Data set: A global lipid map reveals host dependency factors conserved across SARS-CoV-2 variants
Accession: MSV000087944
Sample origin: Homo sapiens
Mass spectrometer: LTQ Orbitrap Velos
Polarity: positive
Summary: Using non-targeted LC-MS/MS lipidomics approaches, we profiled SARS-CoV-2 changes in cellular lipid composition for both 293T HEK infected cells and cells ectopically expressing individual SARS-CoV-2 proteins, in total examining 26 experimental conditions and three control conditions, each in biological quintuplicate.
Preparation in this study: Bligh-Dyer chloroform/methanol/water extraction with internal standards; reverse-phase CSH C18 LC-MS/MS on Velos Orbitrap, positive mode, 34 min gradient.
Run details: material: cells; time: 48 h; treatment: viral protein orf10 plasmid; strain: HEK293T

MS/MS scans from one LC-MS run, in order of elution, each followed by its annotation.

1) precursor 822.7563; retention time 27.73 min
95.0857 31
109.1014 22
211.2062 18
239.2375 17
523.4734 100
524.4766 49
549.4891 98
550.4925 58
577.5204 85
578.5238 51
[M+NH4]+ of TG 48:1, C51H96O6 (rule-based lipid annotation).
Fragment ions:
- 95.0857 C7H11+
- 109.1014 C8H13+
- 211.2062 C14H27O+
- 239.2375 C16H31O+
- 523.4734 C33H63O4+
- 549.4891 C35H65O4+
- 577.5204 C37H69O4+

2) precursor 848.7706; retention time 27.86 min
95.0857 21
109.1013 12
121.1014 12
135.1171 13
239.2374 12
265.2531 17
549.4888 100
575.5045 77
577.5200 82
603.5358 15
triacylglycerol; TG 50:2; C53H98O6; [M+NH4]+. Only the total of carbons and double bonds is known.
Fragment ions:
- 95.0857 C7H11+
- 109.1013 C8H13+
- 121.1014 C9H13+
- 135.1171 C10H15+
- 239.2374 C16H31O+
- 265.2531 C18H33O+
- 549.4888 C35H65O4+
- 575.5045 C37H67O4+
- 577.5200 C37H69O4+
- 603.5358 C39H71O4+

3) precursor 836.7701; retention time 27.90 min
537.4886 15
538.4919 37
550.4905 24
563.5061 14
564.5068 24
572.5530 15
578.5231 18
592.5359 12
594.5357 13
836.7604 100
Lipid: TG 49:1 (C52H98O6, [M+NH4]+).
Fragment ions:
- 537.4886 C34H65O4+
- 563.5061 C36H67O4+
- 572.5530 C39H72O2+•

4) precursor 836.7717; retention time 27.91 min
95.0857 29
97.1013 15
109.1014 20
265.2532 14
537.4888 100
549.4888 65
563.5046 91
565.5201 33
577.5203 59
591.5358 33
triacylglycerol; TG 49:1; C52H98O6; [M+NH4]+.
Fragment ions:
- 95.0857 C7H11+
- 97.1013 C7H13+
- 109.1014 C8H13+
- 265.2532 C18H33O+
- 537.4888 C34H65O4+
- 549.4888 C35H65O4+
- 563.5046 C36H67O4+
- 565.5201 C36H69O4+
- 577.5203 C37H69O4+
- 591.5358 C38H71O4+

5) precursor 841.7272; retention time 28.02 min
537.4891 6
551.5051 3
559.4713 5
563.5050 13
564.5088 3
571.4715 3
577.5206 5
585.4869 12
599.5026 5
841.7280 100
C52H98NaO6+; most likely C52H98O6 as [M+Na]+. No structure assigned. Class: Glycerolipids. Confidence 0.94.
Fragment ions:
- 537.4891 C34H65O4+
- 551.5051 C35H67O4+
- 563.5050 C36H67O4+
- 571.4715 C35H64NaO4+
- 577.5206 C37H69O4+
- 585.4869 C36H66NaO4+
- 599.5026 C37H68NaO4+
- 841.7280 C52H98NaO6+ (precursor)

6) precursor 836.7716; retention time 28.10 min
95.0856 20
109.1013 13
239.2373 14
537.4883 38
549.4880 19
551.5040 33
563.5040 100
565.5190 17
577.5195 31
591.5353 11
Level 3: TG 49:1 | C52H98O6 | [M+NH4]+.
Fragment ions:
- 95.0856 C7H11+
- 109.1013 C8H13+
- 239.2373 C16H31O+
- 537.4883 C34H65O4+
- 549.4880 C35H65O4+
- 551.5040 C35H67O4+
- 563.5040 C36H67O4+
- 565.5190 C36H69O4+
- 577.5195 C37H69O4+
- 591.5353 C38H71O4+

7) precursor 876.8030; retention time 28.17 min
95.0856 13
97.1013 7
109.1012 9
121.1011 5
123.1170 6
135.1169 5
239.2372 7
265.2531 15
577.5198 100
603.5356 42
Level 3: TG 52:2 | C55H102O6 | [M+NH4]+.
Fragment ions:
- 95.0856 C7H11+
- 97.1013 C7H13+
- 109.1012 C8H13+
- 121.1011 C9H13+
- 123.1170 C9H15+
- 135.1169 C10H15+
- 239.2372 C16H31O+
- 265.2531 C18H33O+
- 577.5198 C37H69O4+
- 603.5356 C39H71O4+

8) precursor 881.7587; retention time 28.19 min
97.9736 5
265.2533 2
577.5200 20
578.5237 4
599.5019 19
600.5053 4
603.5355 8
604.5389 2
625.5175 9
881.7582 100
C55H102NaO6+; most likely C55H102O6 as [M+Na]+. No structure assigned. Class: Glycerolipids. Confidence 0.93.
Fragment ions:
- 265.2533 C18H33O+
- 577.5200 C37H69O4+
- 599.5019 C37H68NaO4+
- 625.5175 C39H70NaO4+
- 881.7582 C55H102NaO6+ (precursor)

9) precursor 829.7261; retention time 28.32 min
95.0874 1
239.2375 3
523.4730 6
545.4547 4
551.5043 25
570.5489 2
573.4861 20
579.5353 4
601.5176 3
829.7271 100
Tentative composition C51H98NaO6+.
Fragment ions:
- 239.2375 C16H31O+
- 523.4730 C33H63O4+
- 545.4547 C33H62NaO4+
- 551.5043 C35H67O4+
- 573.4861 C35H66NaO4+
- 601.5176 C37H70NaO4+
- 829.7271 C51H98NaO6+ (precursor)

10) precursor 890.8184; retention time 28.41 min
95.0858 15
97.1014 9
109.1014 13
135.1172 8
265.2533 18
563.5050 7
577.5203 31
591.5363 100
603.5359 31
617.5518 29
triacylglycerol; TG 53:2; C56H104O6; [M+NH4]+.
Fragment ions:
- 95.0858 C7H11+
- 97.1014 C7H13+
- 109.1014 C8H13+
- 135.1172 C10H15+
- 265.2533 C18H33O+
- 563.5050 C36H67O4+
- 577.5203 C37H69O4+
- 591.5363 C38H71O4+
- 603.5359 C39H71O4+
- 617.5518 C40H73O4+

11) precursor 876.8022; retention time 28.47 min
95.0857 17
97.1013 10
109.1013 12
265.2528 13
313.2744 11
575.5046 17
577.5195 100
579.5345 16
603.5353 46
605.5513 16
[M+NH4]+ of TG 52:2, C55H102O6 (rule-based lipid annotation).
Fragment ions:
- 95.0857 C7H11+
- 97.1013 C7H13+
- 109.1013 C8H13+
- 265.2528 C18H33O+
- 313.2744 C19H37O3+
- 575.5046 C37H67O4+
- 577.5195 C37H69O4+
- 579.5345 C37H71O4+
- 603.5353 C39H71O4+
- 605.5513 C39H73O4+

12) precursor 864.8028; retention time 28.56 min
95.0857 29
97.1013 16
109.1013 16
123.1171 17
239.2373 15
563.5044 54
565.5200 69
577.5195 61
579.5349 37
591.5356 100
Lipid: TG 51:1 (C54H102O6, [M+NH4]+).
Fragment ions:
- 95.0857 C7H11+
- 97.1013 C7H13+
- 109.1013 C8H13+
- 123.1171 C9H15+
- 239.2373 C16H31O+
- 563.5044 C36H67O4+
- 565.5200 C36H69O4+
- 577.5195 C37H69O4+
- 579.5349 C37H71O4+
- 591.5356 C38H71O4+

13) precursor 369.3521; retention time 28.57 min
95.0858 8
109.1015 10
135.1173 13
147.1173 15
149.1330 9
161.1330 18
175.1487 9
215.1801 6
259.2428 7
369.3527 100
The ion is C27H45+. Class: Steroids and steroid derivatives. Confidence 1.00.
Fragment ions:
- 95.0858 C7H11+
- 109.1015 C8H13+
- 135.1173 C10H15+
- 147.1173 C11H15+
- 149.1330 C11H17+
- 161.1330 C12H17+
- 175.1487 C13H19+
- 215.1801 C16H23+
- 259.2428 C19H31+
- 369.3527 C27H45+ (precursor)

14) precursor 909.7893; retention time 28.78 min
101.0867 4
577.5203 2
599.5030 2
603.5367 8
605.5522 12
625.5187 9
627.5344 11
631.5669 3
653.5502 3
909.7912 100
C57H106NaO6+; most likely C57H106O6 as [M+Na]+. No structure assigned. Confidence 0.91.
Fragment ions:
- 577.5203 C37H69O4+
- 603.5367 C39H71O4+
- 605.5522 C39H73O4+
- 625.5187 C39H70NaO4+
- 653.5502 C41H74NaO4+
- 909.7912 C57H106NaO6+ (precursor)

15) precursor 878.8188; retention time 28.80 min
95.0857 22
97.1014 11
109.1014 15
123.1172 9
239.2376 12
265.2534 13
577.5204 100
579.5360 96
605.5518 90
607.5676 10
Level 3: TG 52:1 | C55H104O6 | [M+NH4]+.
Fragment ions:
- 95.0857 C7H11+
- 97.1014 C7H13+
- 109.1014 C8H13+
- 123.1172 C9H15+
- 239.2376 C16H31O+
- 265.2534 C18H33O+
- 577.5204 C37H69O4+
- 579.5360 C37H71O4+
- 605.5518 C39H73O4+
- 607.5676 C39H75O4+

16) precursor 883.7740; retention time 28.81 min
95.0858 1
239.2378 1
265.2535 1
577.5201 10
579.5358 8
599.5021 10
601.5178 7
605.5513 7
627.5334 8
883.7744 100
C55H104NaO6+; most likely C55H104O6 as [M+Na]+. No structure assigned. Confidence 0.96.
Fragment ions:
- 95.0858 C7H11+
- 239.2378 C16H31O+
- 265.2535 C18H33O+
- 577.5201 C37H69O4+
- 579.5358 C37H71O4+
- 599.5021 C37H68NaO4+
- 627.5334 C39H72NaO4+
- 883.7744 C55H104NaO6+ (precursor)

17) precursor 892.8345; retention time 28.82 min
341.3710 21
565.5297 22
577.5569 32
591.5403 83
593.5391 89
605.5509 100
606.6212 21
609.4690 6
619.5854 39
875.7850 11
The ion is C56H110NO6+. Class: Glycerolipids. Confidence 1.00.
Fragment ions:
- 577.5569 C38H73O3+
- 605.5509 C39H73O4+
- 606.6212 C40H80NO2+

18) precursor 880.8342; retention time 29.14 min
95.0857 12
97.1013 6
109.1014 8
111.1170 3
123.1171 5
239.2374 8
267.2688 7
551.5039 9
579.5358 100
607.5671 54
Lipid: TG 52:0 (C55H106O6, [M+NH4]+).
Fragment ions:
- 95.0857 C7H11+
- 97.1013 C7H13+
- 109.1014 C8H13+
- 123.1171 C9H15+
- 239.2374 C16H31O+
- 267.2688 C18H35O+
- 551.5039 C35H67O4+
- 579.5358 C37H71O4+
- 607.5671 C39H75O4+

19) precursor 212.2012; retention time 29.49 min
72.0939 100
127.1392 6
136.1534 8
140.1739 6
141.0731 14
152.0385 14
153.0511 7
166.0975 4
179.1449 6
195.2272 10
The ion is C13H26NO+. Confidence 0.92.

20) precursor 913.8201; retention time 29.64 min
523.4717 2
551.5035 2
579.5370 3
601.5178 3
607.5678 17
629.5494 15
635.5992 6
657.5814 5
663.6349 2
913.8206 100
C57H110NaO6+; most likely C57H110O6 as [M+Na]+. No structure assigned. Confidence 0.98.
Fragment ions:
- 579.5370 C37H71O4+
- 601.5178 C37H70NaO4+
- 607.5678 C39H75O4+
- 629.5494 C39H74NaO4+
- 635.5992 C41H79O4+
- 657.5814 C41H78NaO4+
- 913.8206 C57H110NaO6+ (precursor)
